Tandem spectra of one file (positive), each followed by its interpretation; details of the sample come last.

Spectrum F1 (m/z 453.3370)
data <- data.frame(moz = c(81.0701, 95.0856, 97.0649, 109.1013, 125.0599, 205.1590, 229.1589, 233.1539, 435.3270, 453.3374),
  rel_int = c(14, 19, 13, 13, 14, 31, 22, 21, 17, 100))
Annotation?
Ion formula C30H45O3+; adduct and structure open. RT = 338 s.
Fragment ions: m/z 81.0701 C6H9+ | m/z 95.0856 C7H11+ | m/z 97.0649 C6H9O+ | m/z 109.1013 C8H13+ | m/z 125.0599 C7H9O2+ | m/z 205.1590 C14H21O+ | m/z 229.1589 C16H21O+ | m/z 233.1539 C15H21O2+ | m/z 435.3270 C30H43O2+ (loss of H2O) | m/z 453.3374 precursor

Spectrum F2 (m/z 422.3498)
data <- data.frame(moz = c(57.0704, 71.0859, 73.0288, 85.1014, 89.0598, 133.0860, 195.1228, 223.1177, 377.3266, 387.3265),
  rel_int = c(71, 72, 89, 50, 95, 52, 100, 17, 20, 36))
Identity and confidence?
C22H48NO6+; most likely C22H44O6 as [M+NH4]+. No structure assigned. RT = 340 s.
Possible structures for C22H44O6 [M+NH4]+ (probability): CCCCCCCCCCCCCOCCOCCOCCOCCOC=O (in silico) 0.20 | not listed 0.80
Fragment ions: m/z 57.0704 C4H9+ | m/z 71.0859 C5H11+ | m/z 73.0288 C3H5O2+ | m/z 85.1014 C6H13+ | m/z 195.1228 C8H19O5+ | m/z 223.1177 C9H19O6+ | m/z 377.3266 C21H45O5+ (loss of CH3NO)

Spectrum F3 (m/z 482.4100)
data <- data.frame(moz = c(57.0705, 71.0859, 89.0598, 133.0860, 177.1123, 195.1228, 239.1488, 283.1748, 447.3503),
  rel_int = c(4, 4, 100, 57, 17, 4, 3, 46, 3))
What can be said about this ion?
Unassigned. RT = 335 s

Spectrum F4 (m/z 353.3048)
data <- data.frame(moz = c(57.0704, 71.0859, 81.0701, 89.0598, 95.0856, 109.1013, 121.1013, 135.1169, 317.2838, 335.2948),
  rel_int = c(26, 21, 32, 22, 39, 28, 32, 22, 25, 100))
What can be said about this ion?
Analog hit: FA 18:1;O2 | [M+H-H2O]+ | delta +56.0626 | +C4H8. Ion formula C22H41O3+. Likely change: C4H8 more (longer chain). The link is tentative. RT = 342 s.
Fragment ions: m/z 57.0704 C4H9+ | m/z 71.0859 C5H11+ | m/z 81.0701 C6H9+ | m/z 95.0856 C7H11+ | m/z 109.1013 C8H13+ | m/z 135.1169 C10H15+ | m/z 317.2838 C22H37O+ (loss of 2 H2O) | m/z 335.2948 C22H39O2+ (loss of H2O)

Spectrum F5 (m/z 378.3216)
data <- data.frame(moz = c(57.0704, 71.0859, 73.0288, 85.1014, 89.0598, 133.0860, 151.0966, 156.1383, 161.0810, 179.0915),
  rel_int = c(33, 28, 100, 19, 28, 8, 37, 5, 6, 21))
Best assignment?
C20H44NO5+; most likely C20H40O5 as [M+NH4]+. No structure assigned. RT = 343 s.
Possible structures for C20H40O5 [M+NH4]+ (probability): CCCCCCCCCCCCCOCCOCCOCCOC=O (in silico) 0.17 | not listed 0.83
Fragment ions: m/z 57.0704 C4H9+ | m/z 71.0859 C5H11+ | m/z 73.0288 C3H5O2+ | m/z 85.1014 C6H13+ | m/z 151.0966 C6H15O4+ | m/z 156.1383 C9H18NO+ | m/z 161.0810 C7H13O4+ | m/z 179.0915 C7H15O5+

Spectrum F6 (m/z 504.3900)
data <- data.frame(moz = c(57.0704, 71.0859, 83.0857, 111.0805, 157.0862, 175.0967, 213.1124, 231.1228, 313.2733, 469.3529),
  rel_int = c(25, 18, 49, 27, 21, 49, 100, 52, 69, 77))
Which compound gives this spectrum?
C27H54NO7+; most likely C27H50O7 as [M+NH4]+. No structure assigned. Likely class: Glycerolipids. RT = 344 s.
Fragment ions: m/z 57.0704 C4H9+ | m/z 71.0859 C5H11+ | m/z 83.0857 C6H11+ | m/z 111.0805 C7H11O+ | m/z 157.0862 C8H13O3+ | m/z 175.0967 C8H15O4+ | m/z 213.1124 C11H17O4+ | m/z 231.1228 C11H19O5+ | m/z 313.2733 C19H37O3+ | m/z 469.3529 C27H49O6+ (loss of H2O + NH3)

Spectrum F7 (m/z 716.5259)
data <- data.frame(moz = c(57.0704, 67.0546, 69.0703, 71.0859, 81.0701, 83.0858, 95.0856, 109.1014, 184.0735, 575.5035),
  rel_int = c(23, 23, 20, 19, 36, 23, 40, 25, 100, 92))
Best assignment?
Ion formula C39H75NO8P+; adduct and structure open. RT = 342 s.
Fragment ions: m/z 57.0704 C4H9+ | m/z 67.0546 C5H7+ | m/z 69.0703 C5H9+ | m/z 71.0859 C5H11+ | m/z 81.0701 C6H9+ | m/z 83.0858 C6H11+ | m/z 95.0856 C7H11+ | m/z 109.1014 C8H13+ | m/z 184.0735 C5H15NO4P+ | m/z 575.5035 C37H67O4+

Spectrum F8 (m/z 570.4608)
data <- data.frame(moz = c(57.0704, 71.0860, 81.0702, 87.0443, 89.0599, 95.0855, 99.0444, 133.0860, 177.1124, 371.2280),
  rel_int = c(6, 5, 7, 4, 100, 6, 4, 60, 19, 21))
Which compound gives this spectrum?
C29H64NO9+; most likely C29H60O9 as [M+NH4]+. No structure assigned. Likely class: Organooxygen compounds. RT = 334 s.
Possible structures for C29H60O9 [M+NH4]+ (probability): CCCCCCCCCCCC(C)OCCOCCOCCOCCOCCOCCOCCOCCO 0.26 | CCCCCCCCCCCCCOCCOCCOCCOCCOCCOCCOCCOCCO 0.14 | CCCCCCCCCCC(CC)OCCOCCOCCOCCOCCOCCOCCOCCO (in silico) 0.04 | CCCCCCC(CCCCCC)OCCOCCOCCOCCOCCOCCOCCOCCO (in silico) 0.03 | not listed 0.53
Fragment ions: m/z 57.0704 C4H9+ | m/z 71.0860 C5H11+ | m/z 81.0702 C6H9+ | m/z 87.0443 C4H7O2+ | m/z 89.0599 C4H9O2+ | m/z 95.0855 C7H11+ | m/z 99.0444 C5H7O2+ | m/z 177.1124 C8H17O4+ | m/z 371.2280 C16H35O9+

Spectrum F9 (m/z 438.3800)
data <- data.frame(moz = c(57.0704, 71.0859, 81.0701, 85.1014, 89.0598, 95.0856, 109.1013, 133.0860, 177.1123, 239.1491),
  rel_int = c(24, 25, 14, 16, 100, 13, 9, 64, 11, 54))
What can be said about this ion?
C23H52NO6+; most likely C23H48O6 as [M+NH4]+. No structure assigned. Likely class: Organooxygen compounds. RT = 333 s.
Possible structures for C23H48O6 [M+NH4]+ (probability): 2-[2-[2-[2-(2-tridecoxyethoxy)ethoxy]ethoxy]ethoxy]ethanol, CCCCCCCCCCCCCOCCOCCOCCOCCOCCO 0.49 | not listed 0.51
Fragment ions: m/z 57.0704 C4H9+ | m/z 71.0859 C5H11+ | m/z 81.0701 C6H9+ | m/z 85.1014 C6H13+ | m/z 95.0856 C7H11+ | m/z 109.1013 C8H13+ | m/z 239.1491 C10H23O6+

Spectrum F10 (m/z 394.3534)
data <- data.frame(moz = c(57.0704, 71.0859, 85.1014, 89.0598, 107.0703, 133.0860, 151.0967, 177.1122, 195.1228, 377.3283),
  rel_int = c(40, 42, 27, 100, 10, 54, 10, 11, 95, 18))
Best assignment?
C21H48NO5+; most likely C21H44O5 as [M+NH4]+. No structure assigned. Likely class: Organooxygen compounds. RT = 333 s.
Possible structures for C21H44O5 [M+NH4]+ (probability): 2-[2-[2-(2-tridecoxyethoxy)ethoxy]ethoxy]ethanol, CCCCCCCCCCCCCOCCOCCOCCOCCO 0.30 | 2-[2-[2-[2-(11-methyldodecoxy)ethoxy]ethoxy]ethoxy]ethanol, CC(C)CCCCCCCCCCOCCOCCOCCOCCO 0.05 | not listed 0.65
Fragment ions: m/z 57.0704 C4H9+ | m/z 71.0859 C5H11+ | m/z 85.1014 C6H13+ | m/z 107.0703 C4H11O3+ | m/z 151.0967 C6H15O4+ | m/z 195.1228 C8H19O5+ | m/z 377.3283 C21H45O5+ (loss of NH3)

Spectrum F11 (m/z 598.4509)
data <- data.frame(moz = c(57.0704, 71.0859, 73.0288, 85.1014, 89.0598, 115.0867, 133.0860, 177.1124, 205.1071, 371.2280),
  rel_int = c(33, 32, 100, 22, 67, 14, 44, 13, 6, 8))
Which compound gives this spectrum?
C30H64NO10+; most likely C30H60O10 as [M+NH4]+. No structure assigned. Likely class: Carboxylic acids and derivatives. RT = 339 s.
Possible structures for C30H60O10 [M+NH4]+ (probability): CCCCCCCCCCCCCOCCOCCOCCOCCOCCOCCOCCOCCOC=O (in silico) 0.18 | CCCCCCCCCCCCCOCCOCCOCCOCCOCCOCCOCCOCCC(=O)O 0.04 | not listed 0.78
Fragment ions: m/z 57.0704 C4H9+ | m/z 71.0859 C5H11+ | m/z 73.0288 C3H5O2+ | m/z 85.1014 C6H13+ | m/z 89.0598 C4H9O2+ | m/z 177.1124 C8H17O4+ | m/z 205.1071 C9H17O5+ | m/z 371.2280 C16H35O9+

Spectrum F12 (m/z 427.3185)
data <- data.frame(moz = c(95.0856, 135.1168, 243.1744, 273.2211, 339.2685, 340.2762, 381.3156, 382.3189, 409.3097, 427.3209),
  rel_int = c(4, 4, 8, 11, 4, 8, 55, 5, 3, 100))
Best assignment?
C28H43O3+; most likely C28H42O3 as [M+H]+. No structure assigned. RT = 339 s.
Possible structures for C28H42O3 [M+H]+ (probability): CC1(C)CCCC2(C)C1CCC1(C)C3CCC4(C)CCC(C(=O)O)CC4C3=CC(=O)C12 0.31 | not listed 0.69
Fragment ions: m/z 95.0856 C7H11+ | m/z 135.1168 C10H15+ | m/z 243.1744 C17H23O+ | m/z 273.2211 C19H29O+ | m/z 339.2685 C24H35O+ (loss of C4H8O2) | m/z 340.2762 C24H36O+• | m/z 381.3156 C27H41O+ (loss of CH2O2) | m/z 409.3097 C28H41O2+ (loss of H2O) | m/z 427.3209 precursor

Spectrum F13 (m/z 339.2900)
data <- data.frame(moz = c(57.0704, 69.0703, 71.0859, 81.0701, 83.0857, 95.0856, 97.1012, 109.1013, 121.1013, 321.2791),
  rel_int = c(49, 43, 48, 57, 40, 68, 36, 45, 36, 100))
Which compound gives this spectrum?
Level 4: C21H39O3+. RT = 334 s.
Fragment ions: m/z 57.0704 C4H9+ | m/z 69.0703 C5H9+ | m/z 71.0859 C5H11+ | m/z 81.0701 C6H9+ | m/z 83.0857 C6H11+ | m/z 95.0856 C7H11+ | m/z 97.1012 C7H13+ | m/z 109.1013 C8H13+ | m/z 321.2791 C21H37O2+ (loss of H2O)

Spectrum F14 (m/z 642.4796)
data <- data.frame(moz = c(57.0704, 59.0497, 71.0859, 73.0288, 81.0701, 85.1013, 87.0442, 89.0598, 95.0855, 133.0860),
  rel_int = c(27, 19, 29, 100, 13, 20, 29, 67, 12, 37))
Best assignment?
C32H68NO11+; most likely C32H64O11 as [M+NH4]+. No structure assigned. RT = 341 s.
Possible structures for C32H64O11 [M+NH4]+ (probability): CCCCCCCCCCCCCOCCOCCOCCOCCOCCOCCOCCOCCOCCOC=O (in silico) 0.15 | CCCCCCCCCCCCCOCCOCCOCCOCCOCCOCCOCCOCCOCCC(=O)O 0.05 | not listed 0.80
Fragment ions: m/z 57.0704 C4H9+ | m/z 59.0497 C3H7O+ | m/z 71.0859 C5H11+ | m/z 73.0288 C3H5O2+ | m/z 81.0701 C6H9+ | m/z 85.1013 C6H13+ | m/z 87.0442 C4H7O2+ | m/z 89.0598 C4H9O2+ | m/z 95.0855 C7H11+

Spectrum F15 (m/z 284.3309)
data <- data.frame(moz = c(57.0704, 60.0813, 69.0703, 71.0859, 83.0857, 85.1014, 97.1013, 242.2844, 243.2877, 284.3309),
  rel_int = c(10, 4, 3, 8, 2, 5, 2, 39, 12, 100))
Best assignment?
Ion formula C19H42N+; adduct and structure open. RT = 341 s.
Fragment ions: m/z 57.0704 C4H9+ | m/z 60.0813 C3H10N+ | m/z 69.0703 C5H9+ | m/z 71.0859 C5H11+ | m/z 83.0857 C6H11+ | m/z 85.1014 C6H13+ | m/z 97.1013 C7H13+ | m/z 242.2844 C16H36N+ (loss of C3H6) | m/z 284.3309 precursor

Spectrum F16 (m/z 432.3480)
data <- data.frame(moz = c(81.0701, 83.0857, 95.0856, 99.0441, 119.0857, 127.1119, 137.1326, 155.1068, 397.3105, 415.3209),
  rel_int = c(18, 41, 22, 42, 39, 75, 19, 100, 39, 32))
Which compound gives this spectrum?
Best ion formula, uncertain: C27H46NO3+. Another ion of the same compound would help confirm this. RT = 339 s.
Fragment ions: m/z 81.0701 C6H9+ | m/z 83.0857 C6H11+ | m/z 95.0856 C7H11+ | m/z 99.0441 C5H7O2+ | m/z 119.0857 C9H11+ | m/z 127.1119 C8H15O+ | m/z 137.1326 C10H17+ | m/z 155.1068 C9H15O2+ | m/z 397.3105 C27H41O2+ (loss of H2O + NH3) | m/z 415.3209 C27H43O3+ (loss of NH3)

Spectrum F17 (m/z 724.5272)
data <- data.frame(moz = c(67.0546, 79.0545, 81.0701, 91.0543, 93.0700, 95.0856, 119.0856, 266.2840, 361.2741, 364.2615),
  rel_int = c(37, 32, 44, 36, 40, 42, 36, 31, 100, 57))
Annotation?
Ion formula C41H75NO7P+; adduct and structure open. Likely class: Glycerophospholipids. RT = 340 s.
Fragment ions: m/z 67.0546 C5H7+ | m/z 79.0545 C6H7+ | m/z 81.0701 C6H9+ | m/z 91.0543 C7H7+ | m/z 93.0700 C7H9+ | m/z 95.0856 C7H11+ | m/z 119.0856 C9H11+ | m/z 266.2840 C18H36N+ | m/z 361.2741 C23H37O3+

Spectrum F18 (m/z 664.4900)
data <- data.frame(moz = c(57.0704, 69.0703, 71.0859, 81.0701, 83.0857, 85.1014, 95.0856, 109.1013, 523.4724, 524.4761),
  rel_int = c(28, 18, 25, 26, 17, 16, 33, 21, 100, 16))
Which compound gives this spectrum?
phosphatidylethanolamine; PE 30:0; C35H70NO8P; [M+H]+. RT = 339 s.
Fragment ions: m/z 57.0704 C4H9+ | m/z 69.0703 C5H9+ | m/z 71.0859 C5H11+ | m/z 81.0701 C6H9+ | m/z 83.0857 C6H11+ | m/z 85.1014 C6H13+ | m/z 95.0856 C7H11+ | m/z 109.1013 C8H13+ | m/z 523.4724 C33H63O4+

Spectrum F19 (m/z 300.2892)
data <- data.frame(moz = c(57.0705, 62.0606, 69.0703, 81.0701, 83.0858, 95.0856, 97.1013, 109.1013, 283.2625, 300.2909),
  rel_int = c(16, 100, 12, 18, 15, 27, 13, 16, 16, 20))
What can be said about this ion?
N-acylethanolamine; NAE 16:0; C18H37NO2; [M+H]+. Branching and the place of the chain on the backbone are not determined. RT = 333 s.
Fragment ions: m/z 57.0705 C4H9+ | m/z 62.0606 C2H8NO+ | m/z 69.0703 C5H9+ | m/z 81.0701 C6H9+ | m/z 83.0858 C6H11+ | m/z 95.0856 C7H11+ | m/z 97.1013 C7H13+ | m/z 109.1013 C8H13+ | m/z 283.2625 C18H35O2+ (loss of NH3) | m/z 300.2909 precursor

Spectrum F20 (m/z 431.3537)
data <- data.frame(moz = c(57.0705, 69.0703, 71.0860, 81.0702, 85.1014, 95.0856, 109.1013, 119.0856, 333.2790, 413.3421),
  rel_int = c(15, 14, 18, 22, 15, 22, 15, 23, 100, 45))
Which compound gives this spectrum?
Best ion formula, uncertain: C28H47O3+. RT = 345 s.
Fragment ions: m/z 57.0705 C4H9+ | m/z 69.0703 C5H9+ | m/z 71.0860 C5H11+ | m/z 81.0702 C6H9+ | m/z 85.1014 C6H13+ | m/z 95.0856 C7H11+ | m/z 109.1013 C8H13+ | m/z 119.0856 C9H11+ | m/z 333.2790 C22H37O2+ (loss of C6H10O) | m/z 413.3421 C28H45O2+ (loss of H2O)

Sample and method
Species: Homo sapiens
Instrument: Q Exactive
Study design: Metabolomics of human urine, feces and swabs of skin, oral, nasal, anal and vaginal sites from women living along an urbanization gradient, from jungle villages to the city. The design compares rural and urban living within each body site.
Extract: ethanol-water (9:1)
Material: vagina
Method: C18 positive ESI, Q Exactive
Clinical group: healthy
Title: Amerindians UrbanizationGradient
Accession: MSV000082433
